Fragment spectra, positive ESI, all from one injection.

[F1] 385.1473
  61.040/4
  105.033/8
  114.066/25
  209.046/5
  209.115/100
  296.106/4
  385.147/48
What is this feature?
Likely formula C16H26O9 ([M+Na]+, ion C16H26NaO9+). Estimated probability 0.97. Observed at 1.4 min.
Peaks: m/z 385.147 precursor | m/z 209.115 C10H18NaO3+ | m/z 105.033 C7H5O+

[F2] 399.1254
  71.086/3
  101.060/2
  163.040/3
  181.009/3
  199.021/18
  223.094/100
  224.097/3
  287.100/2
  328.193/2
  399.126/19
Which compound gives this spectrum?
Likely formula C16H24O10 ([M+Na]+, ion C16H24NaO10+). Estimated probability 0.95. Observed at 1.8 min.
Peaks: m/z 399.126 precursor | m/z 223.094 C10H16NaO4+ | m/z 199.021 C6H8NaO6+

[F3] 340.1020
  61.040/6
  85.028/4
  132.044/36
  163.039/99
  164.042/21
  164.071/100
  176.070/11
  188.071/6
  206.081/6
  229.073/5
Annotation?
Likely formula C15H17NO8 ([M+H]+, ion C15H18NO8+). Estimated probability 0.98. Observed at 1.2 min.
Peaks: m/z 206.081 C11H12NO3+ | m/z 188.071 C11H10NO2+ | m/z 176.070 C10H10NO2+ | m/z 164.071 C9H10NO2+ | m/z 163.039 C9H7O3+ | m/z 132.044 C8H6NO+ | m/z 85.028 C4H5O2+

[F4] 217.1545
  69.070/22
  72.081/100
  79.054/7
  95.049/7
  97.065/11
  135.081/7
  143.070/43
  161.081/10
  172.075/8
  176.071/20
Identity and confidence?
Likely formula C10H20N2O3 ([M+H]+, ion C10H21N2O3+). Likely class: Carboxylic acids and derivatives. Estimated probability 0.92. Observed at 1.9 min.
Peaks: m/z 143.070 C7H11O3+ | m/z 135.081 C9H11O+ | m/z 97.065 C6H9O+ | m/z 95.049 C6H7O+ | m/z 79.054 C6H7+ | m/z 72.081 C4H10N+ | m/z 69.070 C5H9+

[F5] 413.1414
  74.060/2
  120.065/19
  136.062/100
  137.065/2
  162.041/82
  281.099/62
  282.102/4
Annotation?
[M+H]+ of N6-Threonylcarbamoyladenosine (C15H20N6O8); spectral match. CC(O)C(NC(=O)Nc1ncnc2c1ncn2C1OC(CO)C(O)C1O)C(=O)O. Observed at 1.8 min.
Peaks: m/z 281.099 C10H13N6O4+ | m/z 162.041 C6H4N5O+ | m/z 136.062 C5H6N5+ protonated adenine | m/z 120.065 C4H10NO3+ | m/z 74.060 C3H8NO+

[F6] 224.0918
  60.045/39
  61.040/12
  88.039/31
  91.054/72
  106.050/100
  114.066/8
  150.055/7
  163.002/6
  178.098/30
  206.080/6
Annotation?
Ion formula C11H14NO4+; adduct and structure open. Likely class: Carboxylic acids and derivatives. Estimated probability 1.00. Observed at 1.5 min.
Peaks: m/z 150.055 C8H8NO2+ | m/z 106.050 C3H8NO3+ | m/z 91.054 C7H7+ | m/z 88.039 C3H6NO2+ | m/z 60.045 C2H6NO+

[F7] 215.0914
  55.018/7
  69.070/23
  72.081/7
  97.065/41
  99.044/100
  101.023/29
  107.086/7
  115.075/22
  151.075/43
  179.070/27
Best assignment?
Ion formula C10H15O5+; adduct and structure open. Estimated probability 1.00. Observed at 1.2 min.
Peaks: m/z 179.070 C10H11O3+ | m/z 151.075 C9H11O2+ | m/z 115.075 C6H11O2+ | m/z 107.086 C8H11+ | m/z 101.023 C4H5O3+ | m/z 99.044 C5H7O2+ | m/z 97.065 C6H9O+ | m/z 69.070 C5H9+ | m/z 55.018 C3H3O+

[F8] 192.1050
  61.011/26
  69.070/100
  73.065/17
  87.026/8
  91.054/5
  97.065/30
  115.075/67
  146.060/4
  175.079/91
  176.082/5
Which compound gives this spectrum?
Ion formula C8H18NO2S+; adduct and structure open. Estimated probability 1.00. Observed at 1.7 min.
Peaks: m/z 175.079 C8H15O2S+ | m/z 115.075 C6H11O2+ | m/z 97.065 C6H9O+ | m/z 91.054 C7H7+ | m/z 87.026 C4H7S+ | m/z 73.065 C4H9O+ | m/z 69.070 C5H9+ | m/z 61.011 C2H5S+

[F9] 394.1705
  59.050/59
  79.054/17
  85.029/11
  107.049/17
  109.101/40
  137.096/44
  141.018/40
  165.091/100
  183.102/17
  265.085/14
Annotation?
Likely formula C16H24O10 ([M+NH4]+, ion C16H28NO10+). Estimated probability 0.98. Observed at 1.7 min.
Peaks: m/z 183.102 C10H15O3+ | m/z 165.091 C10H13O2+ | m/z 141.018 C6H5O4+ | m/z 137.096 C9H13O+ | m/z 109.101 C8H13+ | m/z 107.049 C7H7O+ | m/z 85.029 C4H5O2+ | m/z 79.054 C6H7+ | m/z 59.050 C3H7O+

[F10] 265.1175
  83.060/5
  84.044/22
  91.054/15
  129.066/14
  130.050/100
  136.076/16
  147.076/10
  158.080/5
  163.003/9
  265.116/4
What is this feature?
[M+H]+ of Phenylacetylglutamine (C13H16N2O4); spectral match. NC(=O)CCC(NC(=O)Cc1ccccc1)C(=O)O. Observed at 1.9 min.
Peaks: m/z 265.116 precursor | m/z 147.076 C5H11N2O3+ | m/z 136.076 C8H10NO+ | m/z 130.050 C5H8NO3+ | m/z 129.066 C5H9N2O2+ | m/z 91.054 C7H7+ benzyl/tropylium | m/z 84.044 C4H6NO+ | m/z 83.060 C4H7N2+

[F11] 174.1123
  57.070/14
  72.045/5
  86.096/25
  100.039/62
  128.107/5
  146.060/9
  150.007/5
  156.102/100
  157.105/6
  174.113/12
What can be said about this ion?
Likely formula C8H15NO3 ([M+H]+, ion C8H16NO3+). Estimated probability 0.98. Observed at 1.4 min.
Peaks: m/z 174.113 precursor | m/z 156.102 C8H14NO2+ | m/z 128.107 C7H14NO+ | m/z 100.039 C4H6NO2+ | m/z 86.096 C5H12N+ | m/z 72.045 C3H6NO+ | m/z 57.070 C4H9+
Possible structures for C8H15NO3 [M+H]+ (probability): 4-(butylamino)-4-oxobutanoic acid, CCCCNC(=O)CCC(=O)O (10%) | not listed (90%)

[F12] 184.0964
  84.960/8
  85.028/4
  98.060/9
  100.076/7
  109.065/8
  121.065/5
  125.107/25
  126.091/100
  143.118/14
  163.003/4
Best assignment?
Ion formula C9H14NO3+; adduct and structure open. Estimated probability 0.99. Observed at 1.7 min.
Peaks: m/z 126.091 C7H12NO+ | m/z 121.065 C8H9O+ | m/z 109.065 C7H9O+ | m/z 100.076 C5H10NO+ | m/z 98.060 C5H8NO+ | m/z 85.028 C4H5O2+

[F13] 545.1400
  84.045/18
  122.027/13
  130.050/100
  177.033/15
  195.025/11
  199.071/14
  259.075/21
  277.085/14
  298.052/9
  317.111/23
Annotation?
Likely formula C21H28N4O9S2 ([M+H]+, ion C21H29N4O9S2+). Estimated probability 0.96. Observed at 1.7 min.
Peaks: m/z 199.071 C8H11N2O4+ | m/z 130.050 C5H8NO3+ | m/z 122.027 C3H8NO2S+ | m/z 84.045 C4H6NO+
Possible structures for C21H28N4O9S2 [M+H]+ (probability): NC(CSSCC(NC(=O)CCC(NC(=O)Cc1ccccc1)C(=O)O)C(=O)NCC(=O)O)C(=O)O (in silico) (20%) | not listed (80%)

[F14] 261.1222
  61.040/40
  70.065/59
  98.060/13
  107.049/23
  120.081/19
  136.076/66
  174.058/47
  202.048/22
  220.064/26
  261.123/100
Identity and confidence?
[M+H]+ of C14H16N2O3: cyclo(tyrosyl-prolyl), O=C1NC(Cc2ccc(O)cc2)C(=O)N2CCCC12, or an isomer much like it. Likely class: Carboxylic acids and derivatives. Estimated probability 0.90. Observed at 1.4 min.
Peaks: m/z 261.123 precursor | m/z 136.076 C8H10NO+ | m/z 120.081 C8H10N+ | m/z 107.049 C7H7O+ | m/z 98.060 C5H8NO+ | m/z 70.065 C4H8N+
Possible structures for C14H16N2O3 [M+H]+ (probability): cyclo(tyrosyl-prolyl), O=C1NC(Cc2ccc(O)cc2)C(=O)N2CCCC12 (33%) | not listed (67%)

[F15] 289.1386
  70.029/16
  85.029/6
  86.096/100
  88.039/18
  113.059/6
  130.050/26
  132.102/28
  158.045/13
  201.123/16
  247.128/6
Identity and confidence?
Likely formula C12H20N2O6 ([M+H]+, ion C12H21N2O6+). Estimated probability 0.98. Observed at 1.9 min.
Peaks: m/z 247.128 C10H19N2O5+ | m/z 201.123 C9H17N2O3+ | m/z 158.045 C6H8NO4+ | m/z 132.102 C6H14NO2+ | m/z 130.050 C5H8NO3+ | m/z 113.059 C6H9O2+ | m/z 88.039 C3H6NO2+ | m/z 86.096 C5H12N+ | m/z 85.029 C4H5O2+ | m/z 70.029 C3H4NO+

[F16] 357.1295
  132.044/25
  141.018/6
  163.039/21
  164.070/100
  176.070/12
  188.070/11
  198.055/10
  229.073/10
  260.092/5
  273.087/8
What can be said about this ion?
Likely formula C15H17NO8 ([M+NH4]+, ion C15H21N2O8+). Estimated probability 0.99. Observed at 1.2 min.
Peaks: m/z 273.087 C14H13N2O4+ | m/z 260.092 C14H14NO4+ | m/z 229.073 C13H11NO3+• | m/z 198.055 C12H8NO2+ | m/z 188.070 C11H10NO2+ | m/z 176.070 C10H10NO2+ | m/z 164.070 C9H10NO2+ | m/z 163.039 C9H7O3+ | m/z 141.018 C6H5O4+ | m/z 132.044 C8H6NO+
Possible structures for C15H17NO8 [M+NH4]+ (probability): 6-Hydroxy-5-methoxyindole glucuronide, COc1cc2cc[nH]c2cc1OC1OC(C(=O)O)C(O)C(O)C1O (11%) | 5-Hydroxy-6-methoxyindole glucuronide, COc1cc2[nH]ccc2cc1OC1OC(C(=O)O)C(O)C(O)C1O (4%) | not listed (85%)

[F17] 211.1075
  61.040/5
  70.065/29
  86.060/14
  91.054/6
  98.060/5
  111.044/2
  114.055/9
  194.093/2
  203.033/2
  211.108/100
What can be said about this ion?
Ion formula C10H15N2O3+; adduct and structure open. Estimated probability 1.00. Observed at 1.6 min.
Peaks: m/z 211.108 precursor | m/z 114.055 C5H8NO2+ | m/z 111.044 C6H7O2+ | m/z 98.060 C5H8NO+ | m/z 91.054 C7H7+ | m/z 86.060 C4H8NO+ | m/z 70.065 C4H8N+
Possible structures for C10H14N2O3 [M+H]+ (probability): Cyclic-Pro-hyp, O=C1C2CC(O)CN2C(=O)C2CCCN12 (28%) | Pelopurin A, O=C1C2CCCN2C(=O)C2(O)CCCN12 (4%) | O=C1C2C(O)CCN2C(=O)C2CCCN12 (in silico) (4%) | not listed (64%)

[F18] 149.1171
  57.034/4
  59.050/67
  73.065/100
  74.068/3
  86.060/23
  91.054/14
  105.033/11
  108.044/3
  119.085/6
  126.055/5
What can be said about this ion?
Likely formula C7H16O3 ([M+H]+, ion C7H17O3+). Estimated probability 0.98. Observed at 1.4 min.
Peaks: m/z 73.065 C4H9O+ | m/z 59.050 C3H7O+ | m/z 57.034 C3H5O+

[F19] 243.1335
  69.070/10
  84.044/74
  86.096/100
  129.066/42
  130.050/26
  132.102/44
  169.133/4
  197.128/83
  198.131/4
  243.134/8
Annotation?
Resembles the [M+H]+ spectrum of Pyroglutamylvaline (CC(C)C(NC(=O)C1CCC(=O)N1)C(=O)O, m/z 229.1183); the precursor differs by +CH2. Formula C11H18N2O4, [M+H]+. Probably one more CH2 (methylated form or homolog); the site is not known. The scaffold is a hypothesis. Observed at 1.9 min.
Peaks: m/z 243.134 precursor | m/z 197.128 C10H17N2O2+ | m/z 169.133 C9H17N2O+ | m/z 132.102 C6H14NO2+ | m/z 129.066 C5H9N2O2+ | m/z 86.096 C5H12N+ | m/z 84.044 C4H6NO+ | m/z 69.070 C5H9+

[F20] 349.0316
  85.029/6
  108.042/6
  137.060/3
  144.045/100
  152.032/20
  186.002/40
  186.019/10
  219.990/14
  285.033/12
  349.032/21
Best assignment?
Likely formula C10H18N2O4S3 ([M+Na]+, ion C10H18N2NaO4S3+). Estimated probability 0.98. Observed at 1.4 min.
Peaks: m/z 349.032 precursor | m/z 285.033 C9H14N2NaO3S2+ | m/z 219.990 C5H11NNaOS3+ | m/z 186.002 C5H9NNaOS2+ | m/z 152.032 C5H7NNaO3+ | m/z 108.042 C4H7NNaO+ | m/z 85.029 C4H5O2+
Possible structures for C10H18N2O4S3 [M+Na]+ (probability): CC(=O)NC(CSC(S)=NCCC[S+](C)[O-])C(=O)O (48%) | not listed (52%)

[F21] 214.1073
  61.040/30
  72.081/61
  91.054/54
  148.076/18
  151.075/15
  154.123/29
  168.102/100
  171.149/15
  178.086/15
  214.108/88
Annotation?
Likely formula C10H15NO4 ([M+H]+, ion C10H16NO4+). Estimated probability 0.77. Observed at 1.7 min.
Peaks: m/z 214.108 precursor | m/z 178.086 C10H12NO2+ | m/z 168.102 C9H14NO2+ | m/z 151.075 C9H11O2+ | m/z 148.076 C9H10NO+ | m/z 91.054 C7H7+ | m/z 72.081 C4H10N+

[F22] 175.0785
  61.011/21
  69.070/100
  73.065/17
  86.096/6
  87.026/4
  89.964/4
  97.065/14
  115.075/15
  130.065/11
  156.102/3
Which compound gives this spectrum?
Ion formula C8H15O2S+; adduct and structure open. Estimated probability 0.94. Observed at 1.7 min.
Peaks: m/z 115.075 C6H11O2+ | m/z 97.065 C6H9O+ | m/z 87.026 C4H7S+ | m/z 73.065 C4H9O+ | m/z 69.070 C5H9+ | m/z 61.011 C2H5S+

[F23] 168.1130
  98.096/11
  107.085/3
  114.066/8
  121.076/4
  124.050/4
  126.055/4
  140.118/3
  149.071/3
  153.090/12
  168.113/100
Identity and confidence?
Likely formula C8H13N3O ([M+H]+, ion C8H14N3O+). Estimated probability 0.86. Observed at 1.3 min.
Peaks: m/z 168.113 precursor | m/z 153.090 C7H11N3O+• | m/z 140.118 C7H14N3+ | m/z 124.050 C5H6N3O+ | m/z 121.076 C7H9N2+ | m/z 114.066 C4H8N3O+ | m/z 98.096 C6H12N+

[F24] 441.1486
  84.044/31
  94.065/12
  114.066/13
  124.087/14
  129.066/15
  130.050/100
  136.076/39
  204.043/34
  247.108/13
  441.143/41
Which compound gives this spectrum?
Likely formula C19H24N2O10 ([M+H]+, ion C19H25N2O10+). Estimated probability 0.93. Observed at 1.5 min.
Peaks: m/z 247.108 C13H15N2O3+ | m/z 136.076 C8H10NO+ | m/z 130.050 C5H8NO3+ | m/z 129.066 C5H9N2O2+ | m/z 94.065 C6H8N+ | m/z 84.044 C4H6NO+
Possible structures for C19H24N2O10 [M+H]+ (probability): NC(=O)CCC(NC(=O)Cc1ccccc1)C(=O)OC1OC(C(=O)O)C(O)C(O)C1O (in silico) (10%) | not listed (90%)

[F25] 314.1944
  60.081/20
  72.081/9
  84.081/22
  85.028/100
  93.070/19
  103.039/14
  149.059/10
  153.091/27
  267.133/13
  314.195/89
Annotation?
Lipid: CAR 9:2;O (C16H27NO5, [M+H]+). The places of the oxygens and of any double bond are not determined. Observed at 1.7 min.
Peaks: m/z 314.195 precursor | m/z 153.091 C9H13O2+ | m/z 149.059 C9H9O2+ | m/z 103.039 C4H7O3+ | m/z 93.070 C7H9+ | m/z 85.028 C4H5O2+ | m/z 84.081 C5H10N+ | m/z 72.081 C4H10N+ | m/z 60.081 C3H10N+

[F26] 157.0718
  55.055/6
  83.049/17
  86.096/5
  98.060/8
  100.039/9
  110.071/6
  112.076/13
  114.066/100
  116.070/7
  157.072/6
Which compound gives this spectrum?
Ion formula C5H9N4O2+; adduct and structure open. Estimated probability 1.00. Observed at 1.4 min.
Peaks: m/z 157.072 precursor | m/z 114.066 C4H8N3O+ | m/z 100.039 C4H6NO2+

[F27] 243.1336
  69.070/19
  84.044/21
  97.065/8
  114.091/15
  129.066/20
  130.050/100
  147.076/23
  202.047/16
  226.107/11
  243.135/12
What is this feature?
Likely formula C11H18N2O4 ([M+H]+, ion C11H19N2O4+). Estimated probability 0.73. Observed at 1.4 min.
Peaks: m/z 243.135 precursor | m/z 226.107 C11H16NO4+ | m/z 147.076 C5H11N2O3+ | m/z 130.050 C5H8NO3+ | m/z 129.066 C5H9N2O2+ | m/z 114.091 C6H12NO+ | m/z 97.065 C6H9O+ | m/z 84.044 C4H6NO+ | m/z 69.070 C5H9+

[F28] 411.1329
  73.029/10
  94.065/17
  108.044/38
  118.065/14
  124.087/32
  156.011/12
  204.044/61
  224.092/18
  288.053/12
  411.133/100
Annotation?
Likely formula C17H22N4O6S ([M+H]+, ion C17H23N4O6S+). Likely class: Benzene and substituted derivatives. Estimated probability 0.96. Observed at 1.4 min.
Peaks: m/z 411.133 precursor | m/z 288.053 C11H14NO6S+ | m/z 224.092 C11H14NO4+ | m/z 156.011 C6H6NO2S+ | m/z 124.087 C6H10N3+ | m/z 118.065 C8H8N+ | m/z 108.044 C6H6NO+ | m/z 94.065 C6H8N+ | m/z 73.029 C3H5O2+
Possible structures for C17H22N4O6S [M+H]+ (probability): Cc1cc(C)nc(NS(=O)(=O)c2ccc(NC3OCC(O)C(O)C3O)cc2)n1 (in silico) (22%) | not listed (78%)

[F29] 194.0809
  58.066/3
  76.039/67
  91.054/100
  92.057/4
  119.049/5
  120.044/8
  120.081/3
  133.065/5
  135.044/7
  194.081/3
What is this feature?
C10H11NO3, seen as [M+H]+; assigned to Phenylacetylglycine, O=C(O)CNC(=O)Cc1ccccc1. Likely class: Carboxylic acids and derivatives. Estimated probability 0.92. Observed at 1.9 min.
Peaks: m/z 194.081 precursor | m/z 135.044 C8H7O2+ | m/z 133.065 C9H9O+ | m/z 120.044 C7H6NO+ | m/z 119.049 C8H7O+ | m/z 91.054 C7H7+ benzyl/tropylium | m/z 76.039 C2H6NO2+
Possible structures for C10H11NO3 [M+H]+ (probability): Phenylacetylglycine, O=C(O)CNC(=O)Cc1ccccc1 (92%) | not listed (8%)

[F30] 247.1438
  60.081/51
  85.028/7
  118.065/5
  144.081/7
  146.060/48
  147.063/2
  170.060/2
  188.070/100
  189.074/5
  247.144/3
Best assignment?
[M+H]+ of Hypaphorine (C14H18N2O2); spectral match. C[N+](C)(C)C(Cc1c[nH]c2ccccc12)C(=O)[O-]. Observed at 1.2 min.
Peaks: m/z 247.144 precursor | m/z 188.070 C11H10NO2+ | m/z 170.060 C11H8NO+ | m/z 146.060 C9H8NO+ | m/z 144.081 C10H10N+ | m/z 118.065 C8H8N+ | m/z 60.081 C3H10N+ protonated trimethylamine

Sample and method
Sample origin: Homo sapiens
Acquired on: Q Exactive
Preparation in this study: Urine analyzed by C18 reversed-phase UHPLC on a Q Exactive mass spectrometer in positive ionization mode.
Sample: clinical group: type 1 diabetes; material: urine; method: C18 RP-UHPLC positive mode, Q Exactive
Project: SEED Grants - - Urine
